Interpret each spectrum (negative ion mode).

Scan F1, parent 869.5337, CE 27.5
68.950=28%
283.243=31% "C21H31-"
327.232=25% "C22H31O2-"
329.248=29% "C22H33O2-"
331.264=100% "C22H35O2-"
Best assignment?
Ion C50H78O10P-, likely [M-H]- of C50H79O10P; structure open. Likely class: Glycerophospholipids. Estimated probability 0.98.

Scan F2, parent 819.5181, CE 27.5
58.049=1%
59.014=1%
68.970=2%
78.959=2%
152.996=6% "C3H6O5P-"
156.144=1%
192.116=2%
214.030=2%
229.196=3%
279.233=10% "C18H31O2-"
281.217=3%
281.248=100% "C18H33O2-"
281.281=3%
282.252=3%
283.243=14% "C21H31-"
283.271=2%
285.259=2%
303.233=4%
305.248=5% "C20H33O2-"
327.233=13% "C22H31O2-"
329.249=3%
380.995=1%
416.359=1%
428.327=2%
451.979=2%
474.001=1%
480.192=2%
536.620=2%
618.081=2%
What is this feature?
[M-H]- of PG 18:1_22:6, C46H77O10P (rule-based lipid annotation).

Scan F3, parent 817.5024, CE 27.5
59.013=3%
68.941=3%
102.957=3%
152.996=8% "C3H6O5P-"
229.197=4%
259.242=3%
279.201=3%
279.233=100% "C18H31O2-"
280.236=5%
283.243=17% "C21H31-"
303.233=19% "C20H31O2-"
327.233=15% "C22H31O2-"
624.886=2%
Best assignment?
Ion C46H74O10P-, likely [M-H]- of C46H75O10P; structure open. Likely class: Glycerophospholipids. Estimated probability 0.99.

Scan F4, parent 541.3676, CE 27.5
70.030=19% "C3H4NO-"
128.072=32% "C6H10NO2-"
130.033=38% "C5H8NOS-"
146.082=40% "C6H12NO3-"
217.119=25% "C9H17N2O4-"
277.122=100%
281.248=91% "C18H33O2-"
Best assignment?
Ion C29H53N2O5S-, likely [M-H]- of C29H54N2O5S; structure open. Estimated probability 0.95.

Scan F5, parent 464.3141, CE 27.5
68.965=23%
69.003=22%
69.059=19%
78.959=63% "O3P-"
140.012=33% "C2H7NO4P-"
196.038=52% "C5H11NO5P-"
267.270=35% "C18H35O- loss of C5H12NO5P"
464.314=100% "C23H47NO6P- precursor"
Annotation?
Ion formula C23H47NO6P-; adduct and structure open. Likely class: Glycerophospholipids. Estimated probability 1.00.

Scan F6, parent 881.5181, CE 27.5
69.049=14%
78.959=69% "O3P-"
96.969=19% "H2O4P-"
152.996=33% "C3H6O5P-"
223.001=12% "C6H8O7P-"
241.012=59% "C6H10O8P-"
255.233=100% "C16H31O2-"
Identity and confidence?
Ion C47H78O13P-, likely [M-H]- of C47H79O13P; structure open. Likely class: Glycerophospholipids. Estimated probability 0.98.

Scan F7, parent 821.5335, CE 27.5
68.907=8%
281.248=100% "C18H33O2-"
285.259=11% "C21H33-"
329.249=23% "C22H33O2-"
Which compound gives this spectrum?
Ion C46H78O10P-, likely [M-H]- of C46H79O10P; structure open. Likely class: Glycerophospholipids. Estimated probability 0.99.

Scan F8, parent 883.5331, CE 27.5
78.959=75% "O3P-"
96.970=15% "H2O4P-"
115.078=7%
115.985=6%
135.021=8%
152.996=25% "C3H6O5P-"
193.132=5%
220.104=7%
223.001=13% "C6H8O7P-"
230.155=7%
241.012=61% "C6H10O8P-"
255.233=9% "C16H31O2-"
281.248=100% "C18H33O2-"
295.048=8%
303.233=26% "C20H31O2-"
319.209=7%
347.725=7%
491.229=8% "C26H35O9-"
507.422=7% "C35H55O2-"
555.722=9%
587.115=8%
607.758=5%
636.332=8%
Which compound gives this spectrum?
[M-H]- of PI 18:1_20:4, C47H81O13P (rule-based lipid annotation).

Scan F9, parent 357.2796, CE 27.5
69.086=2%
279.233=2% "C18H31O2- loss of C6H6"
313.290=7% "C23H37- loss of CO2"
357.280=100% "C24H37O2- precursor"
What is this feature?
Ion C24H37O2-, likely [M-H]- of C24H38O2; structure open. Estimated probability 0.90.

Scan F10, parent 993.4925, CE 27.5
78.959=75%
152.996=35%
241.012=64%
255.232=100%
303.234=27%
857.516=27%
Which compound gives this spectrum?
No annotation.

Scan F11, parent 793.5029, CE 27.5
112.986=8%
279.233=100% "C18H31O2-"
281.248=9% "C18H33O2-"
303.233=52% "C20H31O2-"
What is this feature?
Ion C44H74O10P-, likely [M-H]- of C44H75O10P; structure open. Likely class: Glycerophospholipids. Estimated probability 0.99.

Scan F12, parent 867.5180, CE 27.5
61.988=15%
152.996=25% "C3H6O5P-"
229.196=11% "C17H25-"
231.211=16% "C17H27-"
283.243=56% "C21H31-"
285.259=45% "C21H33-"
327.233=56% "C22H31O2-"
329.248=100% "C22H33O2-"
Identity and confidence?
Head-group and chain ions give phosphatidylglycerol (or its isomer BMP): PG 22:5_22:6, C50H77O10P, [M-H]-.

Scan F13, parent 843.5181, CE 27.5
283.243=18% "C21H31-"
303.232=22% "C20H31O2-"
305.248=100% "C20H33O2-"
327.233=20% "C22H31O2-"
329.248=18% "C22H33O2-"
Annotation?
Ion C48H76O10P-, likely [M-H]- of C48H77O10P; structure open. Likely class: Glycerophospholipids. Estimated probability 0.99.

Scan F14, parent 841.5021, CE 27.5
59.014=8% "C2H3O2-"
69.090=5%
78.959=5% "O3P-"
152.996=13% "C3H6O5P-"
205.197=4% "C15H25-"
229.196=6% "C17H25-"
259.243=13% "C19H31-"
283.243=28% "C21H31-"
303.198=6%
303.233=100% "C20H31O2-"
304.235=6%
327.233=33% "C22H31O2-"
Identity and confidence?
phosphatidylglycerol (or its isomer BMP); PG 20:4_22:6; C48H75O10P; [M-H]-.

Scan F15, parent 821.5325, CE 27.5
279.233=100% "C18H31O2-"
281.249=27% "C18H33O2-"
305.248=29% "C20H33O2-"
331.264=48% "C22H35O2-"
Identity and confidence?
Ion formula probably C46H78O10P-.

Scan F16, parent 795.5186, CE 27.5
68.946=5%
152.996=5% "C3H6O5P-"
259.243=7% "C19H31-"
279.232=5% "C18H31O2-"
281.217=4%
281.248=100% "C18H33O2-"
303.233=53% "C20H31O2-"
305.248=4% "C20H33O2-"
Annotation?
Level 3: PG 18:1_20:4 | C44H77O10P | [M-H]-.

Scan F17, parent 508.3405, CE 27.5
78.959=6% "O3P-"
224.069=9% "C7H15NO5P-"
283.264=100% "C18H35O2-"
508.341=6% "C25H51NO7P- precursor"
Best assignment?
Ion C25H51NO7P-, likely [M-H]- of C25H52NO7P; structure open. Likely class: Glycerophospholipids. Estimated probability 0.99.
Candidates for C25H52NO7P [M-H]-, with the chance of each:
  CCCCCCCCCCCCCCCCCC(=O)OCC(O)COP(=O)(O)OCCN(C)C 47%
  not listed 53%

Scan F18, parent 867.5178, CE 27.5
61.988=41%
68.938=32%
283.243=59% "C21H31-"
327.233=67% "C22H31O2-"
329.248=100% "C22H33O2-"
Annotation?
Ion formula C50H76O10P-; adduct and structure open. Likely class: Glycerophospholipids. Estimated probability 0.99.
